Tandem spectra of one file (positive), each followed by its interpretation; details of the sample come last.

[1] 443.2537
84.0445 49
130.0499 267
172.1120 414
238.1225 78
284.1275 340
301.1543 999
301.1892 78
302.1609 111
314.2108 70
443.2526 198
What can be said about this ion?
The ion is C25H35N2O5+. Eluted at 168 s.
Peaks:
- 84.0445 C4H6NO+
- 130.0499 C5H8NO3+
- 172.1120 C12H14N+
- 238.1225 C16H16NO+
- 284.1275 C17H18NO3+
- 301.1543 C17H21N2O3+
- 302.1609 C17H22N2O3+•
- 314.2108 C20H28NO2+
- 443.2526 C25H35N2O5+ precursor

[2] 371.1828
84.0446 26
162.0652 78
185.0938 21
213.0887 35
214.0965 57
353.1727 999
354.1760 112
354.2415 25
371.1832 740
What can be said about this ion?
C20H28NaO5+; most likely C20H28O5 as [M+Na]+. No structure assigned. Eluted at 169 s.
Peaks:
- 353.1727 C20H26NaO4+
- 371.1832 C20H28NaO5+ precursor
Structure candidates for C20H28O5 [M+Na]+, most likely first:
- 0.12 CC(C)=CCCC(=CCCC(C)=CCC1(O)OC(=O)C=C1C)C(=O)O
- 0.88 not listed

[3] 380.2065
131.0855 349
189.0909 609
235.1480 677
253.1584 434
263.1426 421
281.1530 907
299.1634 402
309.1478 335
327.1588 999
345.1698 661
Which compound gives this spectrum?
C20H30NO6+; most likely C20H26O6 as [M+NH4]+. No structure assigned. Eluted at 169 s.
Peaks:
- 131.0855 C10H11+
- 189.0909 C12H13O2+
- 235.1480 C18H19+
- 253.1584 C18H21O+
- 263.1426 C19H19O+
- 281.1530 C19H21O2+
- 299.1634 C19H23O3+
- 309.1478 C20H21O3+
- 327.1588 C20H23O4+
- 345.1698 C20H25O5+

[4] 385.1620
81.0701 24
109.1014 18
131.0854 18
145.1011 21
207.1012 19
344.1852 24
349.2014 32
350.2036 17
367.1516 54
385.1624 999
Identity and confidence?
C20H26NaO6+; most likely C20H26O6 as [M+Na]+. No structure assigned. Eluted at 170 s.
Peaks:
- 81.0701 C6H9+
- 109.1014 C8H13+
- 131.0854 C10H11+
- 145.1011 C11H13+
- 207.1012 C12H15O3+
- 367.1516 C20H24NaO5+
- 385.1624 C20H26NaO6+ precursor
Structure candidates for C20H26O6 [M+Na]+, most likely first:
- 0.21 CC(C)C12OC1C1OC13C1(C)CCC4=C(COC4O)C1CC1OC13C2O
- 0.04 C=C1C2CCC3C(C2)(C(=O)OC2CC4OC5OC(O)C(C4(C)C)C253)C1O
- 0.75 not listed

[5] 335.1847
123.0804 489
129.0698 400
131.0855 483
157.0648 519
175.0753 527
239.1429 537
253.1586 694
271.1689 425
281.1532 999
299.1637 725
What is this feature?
The ion is C19H27O5+. Eluted at 172 s.
Peaks:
- 123.0804 C8H11O+
- 129.0698 C10H9+
- 131.0855 C10H11+
- 157.0648 C11H9O+
- 175.0753 C11H11O2+
- 239.1429 C17H19O+
- 253.1586 C18H21O+
- 271.1689 C18H23O2+
- 281.1532 C19H21O2+
- 299.1637 C19H23O3+

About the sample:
Source given for the study: environmental samples
Acquired on: Q Exactive
Preparation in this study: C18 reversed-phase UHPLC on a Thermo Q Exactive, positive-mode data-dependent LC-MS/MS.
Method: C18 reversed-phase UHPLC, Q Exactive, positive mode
Project: EMP 500 Metabolomics
Repository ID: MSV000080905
